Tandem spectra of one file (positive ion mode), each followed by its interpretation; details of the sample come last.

{"id": "F1", "precursor": 374.3277, "z": "1+", "ms2": [[357.2993, 493, "C21H41O4+ (NH3 lost)"], [339.2871, 355], [284.3293, 89], [284.2933, 1000, "C18H38NO+ (C3H6O3 lost)"], [283.2534, 33], [265.2495, 365], [247.2635, 31], [247.2397, 197], [139.1136, 31], [135.1142, 46], [121.1008, 76, "C9H13+"]]}
ID: The ion is C21H44NO4+. Class: Glycerolipids. tR 182 s.

{"id": "F2", "precursor": 675.6777, "z": "1+", "ms2": [[675.6755, 366, "C44H87N2O2+ (precursor)"], [338.3420, 1000, "C22H44NO+"], [321.3162, 162, "C22H41O+"], [303.3053, 74, "C22H39+"]]}
ID: The ion is C44H87N2O2+. Class: Fatty Acyls. tR 272 s.

{"id": "F3", "precursor": 576.4985, "z": "1+", "ms2": [[576.4990, 516, "C36H66NO4+ (precursor)"], [559.4734, 1000, "C36H63O4+ (NH3 lost)"], [541.4574, 218], [523.4462, 47], [447.3491, 35], [326.3417, 637, "C21H44NO+"], [326.2018, 41], [309.2236, 36], [284.2947, 42, "C18H38NO+"], [279.2322, 699, "C18H31O2+"], [137.1324, 36]]}
ID: The ion is C36H66NO4+. tR 264 s.

{"id": "F4", "precursor": 430.3890, "z": "1+", "ms2": [[430.3882, 1000, "C25H52NO4+ (precursor)"], [413.3672, 9], [412.3746, 9], [297.2787, 128, "C19H37O2+"], [192.1567, 5], [174.1488, 145, "C9H20NO2+"], [156.1375, 38, "C9H18NO+"]]}
ID: The ion is C25H52NO4+. Class: Fatty Acyls. tR 261 s.

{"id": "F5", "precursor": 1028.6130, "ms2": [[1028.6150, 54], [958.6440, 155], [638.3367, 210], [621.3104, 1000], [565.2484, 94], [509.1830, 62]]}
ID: Not annotated. tR 286 s.

{"id": "F6", "precursor": 312.3267, "z": "1+", "ms2": [[312.3270, 1000, "C20H42NO+ (precursor)"], [295.2020, 54], [256.2622, 260, "C16H34NO+ (C4H8 lost)"], [88.0761, 74, "C4H10NO+"], [57.0725, 16]]}
ID: C20H42NO+; most likely C20H41NO as [M+H]+. No structure assigned. tR 225 s.
Candidates for C20H41NO [M+H]+, with the chance of each: Palmitamide, N-isobutyl-, CCCCCCCCCCCCCCCC(=O)NCC(C)C, p=14%; none of these, p=86%

{"id": "F7", "precursor": 334.3105, "z": "1+", "ms2": [[334.3095, 159, "C22H40NO+ (precursor)"], [317.2836, 114, "C22H37O+ (NH3 lost)"], [284.2939, 1000, "C18H38NO+ (C4H2 lost)"]]}
ID: Tentative composition C22H40NO+. tR 210 s.

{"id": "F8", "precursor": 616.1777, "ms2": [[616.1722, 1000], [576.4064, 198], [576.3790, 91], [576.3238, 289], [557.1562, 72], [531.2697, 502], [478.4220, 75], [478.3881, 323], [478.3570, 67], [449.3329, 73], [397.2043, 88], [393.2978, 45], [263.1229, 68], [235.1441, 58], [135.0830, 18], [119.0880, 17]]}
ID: No annotation. tR 208 s.

{"id": "F9", "precursor": 336.3259, "z": "1+", "ms2": [[336.3257, 1000, "C22H42NO+ (precursor)"], [319.2990, 565, "C22H39O+ (NH3 lost)"], [301.2881, 145, "C22H37+ (H2O + NH3 lost)"], [254.2474, 25, "C16H32NO+ (C6H10 lost)"], [240.2334, 20], [235.2397, 19], [226.2149, 25], [212.2000, 25, "C13H26NO+"], [205.1961, 18], [175.1469, 22], [161.1310, 24], [151.1477, 19], [149.1318, 27, "C11H17+"], [147.1162, 21], [137.1310, 23], [135.1163, 40, "C10H15+"], [133.1005, 34, "C10H13+"], [123.1167, 32, "C9H15+"], [121.1010, 25, "C9H13+"], [119.0843, 17], [109.1012, 25, "C8H13+"], [97.1013, 23, "C7H13+"], [95.0856, 40, "C7H11+"], [83.0864, 32, "C6H11+"], [81.0706, 42, "C6H9+"], [69.0708, 42, "C5H9+"], [67.0553, 29], [55.0558, 34]]}
ID: Tentative composition C22H42NO+. tR 231 s.

{"id": "F10", "precursor": 604.4343, "z": "1+", "ms2": [[604.4335, 1000, "C32H63NO7P+ (precursor)"], [586.4473, 5], [586.4174, 66], [559.3140, 27], [548.1484, 10], [431.0853, 9], [429.3483, 19, "C25H50O3P+"], [429.3191, 20], [429.2389, 143], [423.3406, 60], [413.2618, 16], [384.3373, 8], [298.3089, 13, "C19H40NO+"], [258.1088, 9, "C8H21NO6P+"], [214.1549, 10], [184.0727, 162, "C5H15NO4P+"], [147.1161, 7, "C11H15+"], [104.1064, 10, "C5H14NO+"]]}
ID: [M+H]+ of LPC 24:2, C32H62NO7P (rule-based lipid annotation). tR 222 s.

{"id": "F11", "precursor": 456.3681, "z": "1+", "ms2": [[456.3667, 378, "C26H50NO5+ (precursor)"], [439.3402, 1000, "C26H47O5+ (NH3 lost)"], [421.3304, 67, "C26H45O4+ (H2O + NH3 lost)"], [415.2717, 38], [395.3506, 68, "C25H47O3+ (CH3NO2 lost)"], [379.3217, 89, "C24H43O3+ (C2H7NO2 lost)"], [377.3381, 37], [361.3089, 131, "C24H41O2+ (C2H9NO3 lost)"], [351.3255, 490, "C23H43O2+"], [335.3299, 54, "C23H43O+"], [333.3149, 356, "C23H41O+"], [317.3198, 61, "C23H41+"], [315.3046, 169, "C23H39+"], [312.3260, 382, "C20H42NO+"], [127.0749, 46, "C7H11O2+"]]}
ID: The ion is C26H50NO5+. tR 241 s.

{"id": "F12", "precursor": 496.3372, "z": "1+", "ms2": [[496.3374, 1000, "C24H51NO7P+ (precursor)"], [478.3256, 72], [397.1949, 66], [355.3140, 31], [313.2865, 15], [283.1747, 62], [258.1130, 13], [184.0727, 382, "C5H15NO4P+"], [177.1119, 44], [133.0846, 19], [124.9982, 36], [104.1054, 65]]}
ID: The ion is C24H51NO7P+. Class: Glycerophospholipids. tR 184 s.

{"id": "F13", "precursor": 512.3910, "z": "1+", "ms2": [[512.3951, 1000, "C29H54NO6+ (precursor)"], [495.3669, 265, "C29H51O6+ (NH3 lost)"], [477.3551, 70, "C29H49O5+ (H2O + NH3 lost)"], [449.3613, 235, "C28H49O4+ (CH5NO2 lost)"], [435.3458, 885, "C27H47O4+ (C2H7NO2 lost)"], [431.3526, 35], [421.3671, 143, "C27H49O3+ (C2H5NO3 lost)"], [417.3366, 209, "C27H45O3+ (C2H9NO3 lost)"], [409.3308, 53, "C25H45O4+"], [407.3508, 597, "C26H47O3+"], [399.3236, 58, "C27H43O2+"], [391.3562, 241, "C26H47O2+"], [389.3411, 135, "C26H45O2+"], [381.3355, 53, "C24H45O3+"], [379.3567, 112, "C25H47O2+"], [375.3252, 347, "C25H43O2+"], [373.3458, 101, "C26H45O+"], [371.3313, 36, "C26H43O+"], [357.3140, 39], [347.3280, 27], [335.3306, 115, "C23H43O+"], [327.2003, 72], [141.0536, 59], [125.0596, 126, "C7H9O2+"]]}
ID: C29H54NO6+; most likely C29H50O6 as [M+NH4]+. No structure assigned. tR 296 s.

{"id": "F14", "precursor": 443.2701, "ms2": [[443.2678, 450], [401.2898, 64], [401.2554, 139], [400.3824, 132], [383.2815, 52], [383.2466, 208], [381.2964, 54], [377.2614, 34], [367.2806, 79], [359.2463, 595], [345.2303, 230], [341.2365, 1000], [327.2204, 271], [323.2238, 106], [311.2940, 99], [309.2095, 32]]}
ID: No annotation. tR 191 s.

{"id": "F15", "precursor": 621.3108, "z": "1+", "ms2": [[621.3107, 1000, "C33H51O7P2+ (precursor)"], [565.2493, 220, "C29H43O7P2+ (C4H8 lost)"], [509.1867, 361, "C25H35O7P2+"], [453.1238, 107, "C21H27O7P2+"], [433.1544, 25, "C19H31O7P2+"], [397.0607, 20, "C17H19O7P2+"], [335.1781, 63], [279.1154, 64], [271.2063, 44, "C19H27O+"], [223.0525, 69, "C11H12O3P+"], [215.1430, 19, "C15H19O+"]]}
ID: C33H51O7P2+; most likely C33H50O7P2 as [M+H]+. No structure assigned. Class: Benzene and substituted derivatives. tR 282 s.
Candidates for C33H50O7P2 [M+H]+, with the chance of each: CC(C)(C)c1ccc(OP2OCC3(CO2)COP(=O)(Oc2ccc(C(C)(C)C)cc2C(C)(C)C)OC3)c(C(C)(C)C)c1, p=30%; CC(C)(C)c1ccc(OP2(=O)OCC3(CO2)COP(=O)(c2ccc(C(C)(C)C)cc2C(C)(C)C)OC3)c(C(C)(C)C)c1 (in silico), p=4%; none of these, p=66%

{"id": "F16", "precursor": 496.4205, "z": "1+", "ms2": [[496.4206, 1000, "C26H58NO7+ (precursor)"], [479.3936, 166, "C26H55O7+ (NH3 lost)"], [283.1754, 678, "C12H27O7+"], [184.0728, 41], [177.1115, 70], [133.0856, 128], [89.0604, 59]]}
ID: C26H58NO7+; most likely C26H54O7 as [M+NH4]+. No structure assigned. Class: Organooxygen compounds. tR 150 s.
Candidates for C26H54O7 [M+NH4]+, with the chance of each: 3,6,9,12,15,18-Hexaoxadotriacontan-1-ol, CCCCCCCCCCCCCCOCCOCCOCCOCCOCCOCCO, p=30%; CCCCCCCCCCCCC(C)OCCOCCOCCOCCOCCOCCO (in silico), p=7%; none of these, p=63%

{"id": "F17", "precursor": 452.3931, "z": "1+", "ms2": [[452.3949, 786, "C24H54NO6+ (precursor)"], [435.3680, 388, "C24H51O6+ (NH3 lost)"], [239.1491, 1000, "C10H23O6+"], [177.1115, 53], [133.0856, 199], [89.0603, 95]]}
ID: C24H54NO6+; most likely C24H50O6 as [M+NH4]+. No structure assigned. Class: Organooxygen compounds. tR 154 s.
Candidates for C24H50O6 [M+NH4]+, with the chance of each: CCCCCCCCCCCCCCOCCOCCOCCOCCOCCO, p=43%; CCCCCCCCCCCCC(C)OCCOCCOCCOCCOCCO (in silico), p=5%; none of these, p=52%

{"id": "F18", "precursor": 624.4464, "z": "1+", "ms2": [[624.4451, 588, "C35H62NO8+ (precursor)"], [607.4185, 125, "C35H59O8+ (NH3 lost)"], [569.2280, 146], [553.2570, 164], [431.3877, 1000, "C29H51O2+"], [165.0905, 433, "C10H13O2+"]]}
ID: C35H62NO8+; most likely C35H58O8 as [M+NH4]+. No structure assigned. Class: Prenol lipids. tR 186 s.
Candidates for C35H58O8 [M+NH4]+, with the chance of each: Cc1c(C)c2c(c(C)c1OC1OC(C(=O)O)C(O)C(O)C1O)CCC(C)(CCCC(C)CCCC(C)CCCC(C)C)O2 (in silico), p=23%; none of these, p=77%

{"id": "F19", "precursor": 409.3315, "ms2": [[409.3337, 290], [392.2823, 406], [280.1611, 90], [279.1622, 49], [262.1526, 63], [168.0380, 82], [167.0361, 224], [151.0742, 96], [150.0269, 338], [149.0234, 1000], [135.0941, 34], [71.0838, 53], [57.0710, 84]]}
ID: No annotation. tR 297 s.

{"id": "F20", "precursor": 338.3417, "z": "1+", "ms2": [[338.3418, 1000, "C22H44NO+ (precursor)"], [321.3155, 254, "C22H41O+ (NH3 lost)"], [303.3045, 141, "C22H39+ (H2O + NH3 lost)"], [282.2783, 14], [268.2635, 15], [240.2311, 14, "C15H30NO+ (C7H14 lost)"], [177.1629, 14, "C13H21+"], [163.1475, 21, "C12H19+"], [149.1318, 36, "C11H17+"], [142.1220, 13, "C8H16NO+"], [139.1111, 16, "C9H15O+"], [135.1165, 45, "C10H15+"], [128.1064, 20, "C7H14NO+"], [121.1011, 32, "C9H13+"], [114.0915, 16, "C6H12NO+"], [111.1165, 20, "C8H15+"], [111.0803, 16, "C7H11O+"], [109.1015, 17, "C8H13+"], [100.0760, 14, "C5H10NO+"], [97.1016, 41, "C7H13+"], [97.0648, 15, "C6H9O+"], [95.0859, 26, "C7H11+"], [83.0863, 45, "C6H11+"], [81.0704, 24, "C6H9+"], [71.0866, 20], [69.0713, 45], [57.0722, 30], [55.0567, 29]]}
ID: Lipid FA 22:1 amide (C22H43NO, [M+H]+), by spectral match. Belongs to fatty acid amide. tR 271 s.

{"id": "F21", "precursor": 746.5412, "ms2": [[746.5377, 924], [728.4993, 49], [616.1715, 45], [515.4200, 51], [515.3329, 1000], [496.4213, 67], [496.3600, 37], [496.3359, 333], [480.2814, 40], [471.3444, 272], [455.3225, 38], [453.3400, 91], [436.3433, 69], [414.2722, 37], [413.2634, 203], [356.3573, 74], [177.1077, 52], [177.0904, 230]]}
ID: No confident match or formula. tR 214 s.

{"id": "F22", "precursor": 342.3376, "z": "1+", "ms2": [[342.3350, 344, "C21H44NO2+ (precursor)"], [325.3085, 1000, "C21H41O2+ (NH3 lost)"], [307.3007, 104, "C21H39O+ (H2O + NH3 lost)"], [289.2854, 93], [269.2436, 58], [255.2324, 127, "C16H31O2+ (C5H13N lost)"], [251.2352, 47], [241.2161, 77, "C15H29O2+"], [237.2208, 39], [233.2241, 31], [227.1986, 51], [213.1844, 75, "C13H25O2+"], [205.1935, 33], [199.1704, 44, "C12H23O2+"], [195.1743, 39], [185.1512, 68], [181.1559, 32], [177.1608, 33], [171.1393, 38], [163.1478, 83, "C12H19+"], [157.1233, 55, "C9H17O2+"], [153.1280, 67, "C10H17O+"], [149.1320, 53, "C11H17+"], [143.1063, 55, "C8H15O2+"], [139.1120, 38], [121.1023, 49], [71.0866, 51], [57.0731, 62]]}
ID: The ion is C21H44NO2+. tR 247 s.
Candidates for C21H40O2 [M+NH4]+, with the chance of each: 10-[(1R,2S)-2-octylcyclopropyl]decanoic acid, CCCCCCCCC1CC1CCCCCCCCCC(=O)O, p=10%; none of these, p=90%

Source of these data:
Sample origin: Mus musculus
Study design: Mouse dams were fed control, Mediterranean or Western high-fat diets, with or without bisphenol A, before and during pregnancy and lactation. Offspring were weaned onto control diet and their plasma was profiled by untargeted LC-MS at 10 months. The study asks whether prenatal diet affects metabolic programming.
Run details: time: 10 months; material: plasma; treatment: maternal Western high-fat diet, no BPA
Data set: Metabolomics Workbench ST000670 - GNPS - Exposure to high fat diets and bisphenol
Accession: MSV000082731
